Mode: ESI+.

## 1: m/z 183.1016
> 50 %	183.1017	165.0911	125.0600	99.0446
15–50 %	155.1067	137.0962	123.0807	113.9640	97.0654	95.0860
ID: Ion formula C10H15O3+; adduct and structure open. Retention 2.7 min.
Fragment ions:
183.1017: precursor
165.0911: C10H13O2+ loss of H2O
155.1067: C9H15O2+ loss of CO
137.0962: C9H13O+ loss of CH2O2
125.0600: C7H9O2+ loss of C3H6O
123.0807: C8H11O+ loss of C2H4O2
99.0446: C5H7O2+ loss of C5H8O
97.0654: C6H9O+ loss of C4H6O2
95.0860: C7H11+ loss of C3H4O3

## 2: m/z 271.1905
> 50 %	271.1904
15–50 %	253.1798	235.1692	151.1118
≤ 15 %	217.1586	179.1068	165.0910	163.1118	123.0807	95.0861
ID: Ion C15H27O4+, likely [M+H]+ of C15H26O4; structure open. Retention 3.4 min.
Fragment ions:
271.1904: precursor
253.1798: C15H25O3+ loss of H2O
235.1692: C15H23O2+ loss of 2 H2O
217.1586: C15H21O+ loss of 3 H2O
151.1118: C10H15O+
123.0807: C8H11O+
95.0861: C7H11+

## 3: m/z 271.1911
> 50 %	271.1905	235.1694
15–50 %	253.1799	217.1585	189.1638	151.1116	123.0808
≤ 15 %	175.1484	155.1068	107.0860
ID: Ion formula C15H27O4+; adduct and structure open. Retention 3.5 min.
Fragment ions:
271.1905: precursor
253.1799: C15H25O3+ loss of H2O
235.1694: C15H23O2+ loss of 2 H2O
217.1585: C15H21O+ loss of 3 H2O
189.1638: C14H21+ loss of CH6O4
175.1484: C13H19+ loss of C2H8O4
155.1068: C9H15O2+
151.1116: C10H15O+
123.0808: C8H11O+
107.0860: C8H11+

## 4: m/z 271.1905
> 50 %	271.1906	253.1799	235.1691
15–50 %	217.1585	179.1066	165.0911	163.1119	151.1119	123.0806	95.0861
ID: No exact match. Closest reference: Walleminone, C=C1CC(O)C(O)C(C)C(=O)CC2C1CC2(C)C ([M+H]+ 253.1798), shifted by +18.0106 (+H2O). (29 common, 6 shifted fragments) Ion formula C15H27O4+. The scaffold is a hypothesis. Retention 3.6 min.
Fragment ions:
271.1906: precursor
253.1799: C15H25O3+ loss of H2O
235.1691: C15H23O2+ loss of 2 H2O
217.1585: C15H21O+ loss of 3 H2O
151.1119: C10H15O+
123.0806: C8H11O+
95.0861: C7H11+

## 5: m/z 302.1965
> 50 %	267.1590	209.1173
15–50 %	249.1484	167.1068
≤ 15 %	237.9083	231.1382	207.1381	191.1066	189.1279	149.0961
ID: Ion formula C15H28NO5+; adduct and structure open. Retention 3.6 min.
Fragment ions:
267.1590: C15H23O4+ loss of H2O + NH3
249.1484: C15H21O3+ loss of 2 H2O + NH3
231.1382: C15H19O2+ loss of H9NO3
209.1173: C12H17O3+ loss of C3H11NO2
207.1381: C13H19O2+ loss of C2H9NO3
191.1066: C12H15O2+
189.1279: C13H17O+
167.1068: C10H15O2+
149.0961: C10H13O+

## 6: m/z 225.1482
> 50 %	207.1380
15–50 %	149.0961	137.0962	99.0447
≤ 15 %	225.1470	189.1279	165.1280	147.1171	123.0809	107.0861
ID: Ion C13H21O3+, likely [M+H]+ of C13H20O3; structure open. Retention 3.6 min.
Fragment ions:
225.1470: precursor
207.1380: C13H19O2+ loss of H2O
189.1279: C13H17O+ loss of 2 H2O
165.1280: C11H17O+ loss of C2H4O2
149.0961: C10H13O+ loss of C3H8O2
147.1171: C11H15+ loss of C2H6O3
137.0962: C9H13O+ loss of C4H8O2
123.0809: C8H11O+
107.0861: C8H11+
99.0447: C5H7O2+

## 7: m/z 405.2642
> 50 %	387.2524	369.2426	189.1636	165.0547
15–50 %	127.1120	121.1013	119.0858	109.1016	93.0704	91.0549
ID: Ion formula C24H37O5+; adduct and structure open. Retention 4.2 min.
Fragment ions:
387.2524: C24H35O4+ loss of H2O
369.2426: C24H33O3+ loss of 2 H2O
189.1636: C14H21+
165.0547: C9H9O3+
127.1120: C8H15O+
119.0858: C9H11+
109.1016: C8H13+
93.0704: C7H9+
91.0549: C7H7+

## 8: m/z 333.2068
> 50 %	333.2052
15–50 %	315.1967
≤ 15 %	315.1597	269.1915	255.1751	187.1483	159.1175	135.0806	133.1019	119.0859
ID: Ion formula C20H29O4+; adduct and structure open. Retention 4.2 min.
Fragment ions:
333.2052: precursor
315.1967: C20H27O3+ loss of H2O
269.1915: C19H25O+ loss of CH2O2 + H2O
255.1751: C18H23O+ loss of C2H6O3
187.1483: C14H19+
159.1175: C12H15+
135.0806: C9H11O+
133.1019: C10H13+
119.0859: C9H11+

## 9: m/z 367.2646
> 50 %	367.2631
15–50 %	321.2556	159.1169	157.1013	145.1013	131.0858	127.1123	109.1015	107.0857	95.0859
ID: Ion formula C25H35O2+; adduct and structure open. Retention 4.3 min.
Fragment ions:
367.2631: precursor
159.1169: C12H15+
157.1013: C12H13+
145.1013: C11H13+
131.0858: C10H11+
127.1123: C8H15O+
109.1015: C8H13+
107.0857: C8H11+
95.0859: C7H11+

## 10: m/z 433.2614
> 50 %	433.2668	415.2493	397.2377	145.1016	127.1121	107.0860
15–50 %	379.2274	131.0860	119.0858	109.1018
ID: Ion formula C25H37O6+; adduct and structure open. Retention 4.3 min.
Fragment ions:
415.2493: C25H35O5+ loss of H2O
397.2377: C25H33O4+ loss of 2 H2O
379.2274: C25H31O3+ loss of 3 H2O
145.1016: C11H13+
131.0860: C10H11+
127.1121: C8H15O+
119.0858: C9H11+
109.1018: C8H13+
107.0860: C8H11+
Ranked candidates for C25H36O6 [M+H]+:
0.10 Erinacine E, CC(C)C1=C2C3CC=C4C(O)C5(O)COC6OC(C4C6(O)C5O)C3(C)CCC2(C)CC1
0.90 none of these

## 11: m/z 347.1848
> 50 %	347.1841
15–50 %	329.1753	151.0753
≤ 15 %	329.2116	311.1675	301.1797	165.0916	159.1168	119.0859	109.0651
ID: Ion formula C20H27O5+; adduct and structure open. Retention 4.3 min.
Fragment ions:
347.1841: precursor
329.1753: C20H25O4+ loss of H2O
301.1797: C19H25O3+ loss of CH2O2
165.0916: C10H13O2+
159.1168: C12H15+
151.0753: C9H11O2+
119.0859: C9H11+
109.0651: C7H9O+
Ranked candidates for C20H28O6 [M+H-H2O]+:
0.29 Terpentecin, CC1=CCCC2C1(C)C(=O)C(O)C(C)C2(C)CC(O)C1(C(=O)C=O)CO1
0.71 none of these

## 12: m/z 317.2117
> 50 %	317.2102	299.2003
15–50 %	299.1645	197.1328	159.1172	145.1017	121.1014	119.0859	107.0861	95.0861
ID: Ion formula C20H29O3+; adduct and structure open. Retention 4.4 min.
Fragment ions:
317.2102: precursor
299.2003: C20H27O2+ loss of H2O
197.1328: C15H17+
159.1172: C12H15+
145.1017: C11H13+
119.0859: C9H11+
107.0861: C8H11+
95.0861: C7H11+
Ranked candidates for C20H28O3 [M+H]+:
0.06 18-hydroxyretinoate, CC(C=CC1=C(CO)CCCC1(C)C)=CC=CC(C)=CC(=O)O
0.04 Hardwickic acid, CC1CCC2(C)C(C(=O)O)=CCCC2C1(C)CCc1ccoc1
0.90 none of these

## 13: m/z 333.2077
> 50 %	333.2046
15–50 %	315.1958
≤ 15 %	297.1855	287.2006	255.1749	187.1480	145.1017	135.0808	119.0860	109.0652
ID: Level 3: related to the [M+H-2H2O]+ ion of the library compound, CC1CCC2(CO)C(C(=O)O)=CCCC2C1(C)CCC(CO)CCO, with +O -H2 (+13.9793 Da). 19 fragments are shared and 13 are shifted. Ion formula C20H29O4+. The scaffold is a hypothesis. Retention 4.4 min.
Fragment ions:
333.2046: precursor
315.1958: C20H27O3+ loss of H2O
297.1855: C20H25O2+ loss of 2 H2O
287.2006: C19H27O2+ loss of CH2O2
187.1480: C14H19+
145.1017: C11H13+
135.0808: C9H11O+
119.0860: C9H11+
109.0652: C7H9O+

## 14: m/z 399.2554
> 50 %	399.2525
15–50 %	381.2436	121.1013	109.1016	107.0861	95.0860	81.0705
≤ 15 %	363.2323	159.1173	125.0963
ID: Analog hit: Gitoxigenin | CC12CCC(O)CC1CCC1C2CCC2(C)C(C3=CC(=O)OC3)C(O)CC12O | [M+H-H2O]+ | delta +26.0157 | +C2H2. (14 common, 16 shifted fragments) That gives C25H35O4+. The link is tentative. Retention 4.5 min.
Fragment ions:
399.2525: precursor
381.2436: C25H33O3+ loss of H2O
363.2323: C25H31O2+ loss of 2 H2O
159.1173: C12H15+
109.1016: C8H13+
107.0861: C8H11+
95.0860: C7H11+
81.0705: C6H9+

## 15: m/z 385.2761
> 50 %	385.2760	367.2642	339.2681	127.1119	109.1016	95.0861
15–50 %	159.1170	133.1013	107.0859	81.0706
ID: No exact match. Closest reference: bempedoic acid, CC(C)(CCCCCC(O)CCCCCC(C)(C)C(=O)O)C(=O)O ([M+H-2H2O]+ 309.2424), shifted by +76.0313 (+C6H4). 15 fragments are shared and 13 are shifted. Ion formula C25H37O3+. The scaffold is a hypothesis. Retention 4.5 min.
Fragment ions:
385.2760: precursor
367.2642: C25H35O2+ loss of H2O
339.2681: C24H35O+ loss of CH2O2
159.1170: C12H15+
133.1013: C10H13+
109.1016: C8H13+
107.0859: C8H11+
95.0861: C7H11+
81.0706: C6H9+

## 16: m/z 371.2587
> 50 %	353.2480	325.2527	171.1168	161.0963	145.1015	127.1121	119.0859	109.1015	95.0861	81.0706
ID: Level 3: related to the [M+H-H2O]+ ion of 7-hydroxy-10-(hydroxymethyl)-4,8,11,15-tetramethylbicyclo[11.2.0]pentadeca-4,8,14-trien-6-one, CC1=CC(=O)C(O)C(C)=CC(CO)C(C)CC2C=C(C)C2CC1, with +C4H6O (+70.0419 Da). (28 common, 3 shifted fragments) Ion formula C24H35O3+. Treat the relationship as a lead only. Retention 4.5 min.
Fragment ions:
353.2480: C24H33O2+ loss of H2O
325.2527: C23H33O+ loss of CH2O2
171.1168: C13H15+
161.0963: C11H13O+
145.1015: C11H13+
119.0859: C9H11+
109.1015: C8H13+
95.0861: C7H11+
81.0706: C6H9+

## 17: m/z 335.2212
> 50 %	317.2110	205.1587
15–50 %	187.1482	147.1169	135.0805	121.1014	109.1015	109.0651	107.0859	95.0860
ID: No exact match. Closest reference: 5-(1,2,4a,5-tetramethyl-7-oxo-3,4,8,8a-tetrahydro-2H-naphthalen-1-yl)-3-methylpentanoic acid, CC1=CC(=O)CC2C1(C)CCC(C)C2(C)CCC(C)CC(=O)O ([M+H]+ 321.2424), shifted by +13.9793 (+O -H2). 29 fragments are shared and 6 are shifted. That gives C20H30O4 ([M+H]+). The scaffold is a hypothesis. Retention 4.5 min.
Fragment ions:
317.2110: C20H29O3+ loss of H2O
205.1587: C14H21O+
187.1482: C14H19+
147.1169: C11H15+
135.0805: C9H11O+
109.1015: C8H13+
109.0651: C7H9O+
107.0859: C8H11+
95.0860: C7H11+

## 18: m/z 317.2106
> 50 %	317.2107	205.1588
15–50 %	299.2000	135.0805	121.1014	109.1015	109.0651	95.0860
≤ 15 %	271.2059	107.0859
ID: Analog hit: 5-(1,2,4a,5-tetramethyl-7-oxo-3,4,8,8a-tetrahydro-2H-naphthalen-1-yl)-3-methylpentanoic acid | CC1=CC(=O)CC2C1(C)CCC(C)C2(C)CCC(C)CC(=O)O | [M+H]+ | delta -4.0313 | -H4. 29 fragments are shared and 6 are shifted. Likely C20H28O3, observed as [M+H]+. The link is tentative. May be an in-source fragment of scan 17. Retention 4.6 min.
Fragment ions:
317.2107: precursor
299.2000: C20H27O2+ loss of H2O
205.1588: C14H21O+
135.0805: C9H11O+
109.1015: C8H13+
109.0651: C7H9O+
107.0859: C8H11+
95.0860: C7H11+

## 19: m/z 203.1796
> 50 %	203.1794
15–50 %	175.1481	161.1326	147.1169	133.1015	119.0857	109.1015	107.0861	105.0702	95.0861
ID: Ion formula C15H23+; adduct and structure open. Retention 4.6 min.
Fragment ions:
203.1794: precursor
175.1481: C13H19+ loss of C2H4
161.1326: C12H17+ loss of C3H6
147.1169: C11H15+ loss of C4H8
133.1015: C10H13+ loss of C5H10
119.0857: C9H11+ loss of C6H12
109.1015: C8H13+ loss of C7H10
107.0861: C8H11+ loss of C7H12
105.0702: C8H9+ loss of C7H14
95.0861: C7H11+

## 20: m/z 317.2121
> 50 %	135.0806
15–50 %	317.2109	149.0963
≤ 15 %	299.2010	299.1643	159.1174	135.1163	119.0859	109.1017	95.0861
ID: Ion formula C20H29O3+; adduct and structure open. Retention 4.6 min.
Fragment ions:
317.2109: precursor
299.2010: C20H27O2+ loss of H2O
159.1174: C12H15+
149.0963: C10H13O+
135.1163: C10H15+
135.0806: C9H11O+
119.0859: C9H11+
109.1017: C8H13+
95.0861: C7H11+

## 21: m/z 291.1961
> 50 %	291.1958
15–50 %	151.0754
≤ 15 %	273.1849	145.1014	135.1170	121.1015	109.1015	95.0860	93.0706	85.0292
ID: Ion formula C18H27O3+; adduct and structure open. Retention 4.7 min.
Fragment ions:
291.1958: precursor
273.1849: C18H25O2+ loss of H2O
151.0754: C9H11O2+
145.1014: C11H13+
135.1170: C10H15+
109.1015: C8H13+
95.0860: C7H11+
93.0706: C7H9+
85.0292: C4H5O2+

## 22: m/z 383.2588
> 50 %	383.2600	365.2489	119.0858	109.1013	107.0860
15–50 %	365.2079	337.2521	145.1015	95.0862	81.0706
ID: Tentative composition C25H35O3+. Retention 4.7 min.
Fragment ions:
383.2600: precursor
365.2489: C25H33O2+ loss of H2O
337.2521: C24H33O+ loss of CH2O2
145.1015: C11H13+
119.0858: C9H11+
109.1013: C8H13+
107.0860: C8H11+
95.0862: C7H11+
81.0706: C6H9+

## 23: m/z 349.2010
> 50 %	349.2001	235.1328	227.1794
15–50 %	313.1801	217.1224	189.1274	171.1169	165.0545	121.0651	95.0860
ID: Ion C20H29O5+, likely [M+H]+ of C20H28O5; structure open. Retention 4.7 min.
Fragment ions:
349.2001: precursor
313.1801: C20H25O3+ loss of 2 H2O
235.1328: C14H19O3+
227.1794: C17H23+
217.1224: C14H17O2+
189.1274: C13H17O+
171.1169: C13H15+
165.0545: C9H9O3+
121.0651: C8H9O+
95.0860: C7H11+

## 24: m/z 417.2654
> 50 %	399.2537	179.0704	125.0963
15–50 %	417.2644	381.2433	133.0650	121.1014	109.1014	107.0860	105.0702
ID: Ion formula C25H37O5+; adduct and structure open. Retention 4.7 min.
Fragment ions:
417.2644: precursor
399.2537: C25H35O4+ loss of H2O
381.2433: C25H33O3+ loss of 2 H2O
179.0704: C10H11O3+
133.0650: C9H9O+
125.0963: C8H13O+
109.1014: C8H13+
107.0860: C8H11+
105.0702: C8H9+

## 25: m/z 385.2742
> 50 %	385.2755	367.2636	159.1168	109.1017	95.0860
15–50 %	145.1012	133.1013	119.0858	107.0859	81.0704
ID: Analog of 9-acetyl-17-hydroxy-10,14-dimethyl-20-oxahexacyclo[11.9.0.0<2,10>.0<4,9>.0<14, 19>.0<19,21>]docosane (CC(=O)C12CCCCC1CC1C3CC4OC45CC(O)CCC5(C)C3CCC12C); mass difference -2.0157, -H2. (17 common, 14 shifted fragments) Likely C25H36O3, observed as [M+H]+. The formula is firmer than the structure. Retention 4.8 min.
Fragment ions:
385.2755: precursor
367.2636: C25H35O2+ loss of H2O
159.1168: C12H15+
145.1012: C11H13+
133.1013: C10H13+
119.0858: C9H11+
109.1017: C8H13+
107.0859: C8H11+
95.0860: C7H11+
81.0704: C6H9+

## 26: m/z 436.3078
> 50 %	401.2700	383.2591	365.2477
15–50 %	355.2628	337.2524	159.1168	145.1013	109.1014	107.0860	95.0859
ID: Ion C25H42NO5+, likely [M+NH4]+ of C25H38O5; structure open. Retention 4.8 min.
Fragment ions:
401.2700: C25H37O4+ loss of H2O + NH3
383.2591: C25H35O3+ loss of 2 H2O + NH3
365.2477: C25H33O2+ loss of H9NO3
355.2628: C24H35O2+ loss of CH7NO3
337.2524: C24H33O+ loss of CH9NO4
159.1168: C12H15+
145.1013: C11H13+
109.1014: C8H13+
107.0860: C8H11+
95.0859: C7H11+

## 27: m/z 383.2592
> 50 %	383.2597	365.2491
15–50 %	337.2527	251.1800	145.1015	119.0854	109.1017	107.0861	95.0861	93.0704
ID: Tentative composition C25H35O3+. Retention 4.8 min.
Fragment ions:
383.2597: precursor
365.2491: C25H33O2+ loss of H2O
337.2527: C24H33O+ loss of CH2O2
251.1800: C19H23+
145.1015: C11H13+
119.0854: C9H11+
109.1017: C8H13+
107.0861: C8H11+
95.0861: C7H11+
93.0704: C7H9+

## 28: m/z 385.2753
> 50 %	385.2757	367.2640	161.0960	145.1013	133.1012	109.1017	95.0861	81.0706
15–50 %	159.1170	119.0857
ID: Level 3: related to the [M+H-H2O]+ ion of a known compound, CC1(C(=O)O)CCCC2(C)C1CCC13CC(CCC21)C1(CO)OC31, with +C5H8 (+68.0626 Da). (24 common, 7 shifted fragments) Ion formula C25H37O3+. The link is tentative. Retention 4.9 min.
Fragment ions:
385.2757: precursor
367.2640: C25H35O2+ loss of H2O
159.1170: C12H15+
145.1013: C11H13+
133.1012: C10H13+
119.0857: C9H11+
109.1017: C8H13+
95.0861: C7H11+
81.0706: C6H9+

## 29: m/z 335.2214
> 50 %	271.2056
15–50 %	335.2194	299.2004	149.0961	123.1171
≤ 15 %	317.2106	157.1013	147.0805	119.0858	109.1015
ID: Ion formula C20H31O4+; adduct and structure open. Retention 4.9 min.
Fragment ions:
335.2194: precursor
317.2106: C20H29O3+ loss of H2O
299.2004: C20H27O2+ loss of 2 H2O
271.2056: C19H27O+ loss of CH2O2 + H2O
157.1013: C12H13+
149.0961: C10H13O+
147.0805: C10H11O+
123.1171: C9H15+
119.0858: C9H11+
109.1015: C8H13+

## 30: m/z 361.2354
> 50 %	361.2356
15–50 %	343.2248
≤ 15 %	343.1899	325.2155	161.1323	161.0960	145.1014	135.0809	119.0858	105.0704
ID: Ion C20H34NaO4+, likely [M+Na]+ of C20H34O4; structure open. Retention 4.9 min.
Fragment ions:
361.2356: precursor
343.2248: C20H32NaO3+ loss of H2O
161.1323: C12H17+
161.0960: C11H13O+
145.1014: C11H13+
135.0809: C9H11O+
119.0858: C9H11+
105.0704: C8H9+

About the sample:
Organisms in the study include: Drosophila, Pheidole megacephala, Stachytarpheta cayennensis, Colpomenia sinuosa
Acquired on: Q Exactive
Run details: extract: methanol-water (7:3); latitude and longitude as deposited: 21.62 N, 158.01 W; method: C18 reverse phase, positive mode, Q Exactive
Title: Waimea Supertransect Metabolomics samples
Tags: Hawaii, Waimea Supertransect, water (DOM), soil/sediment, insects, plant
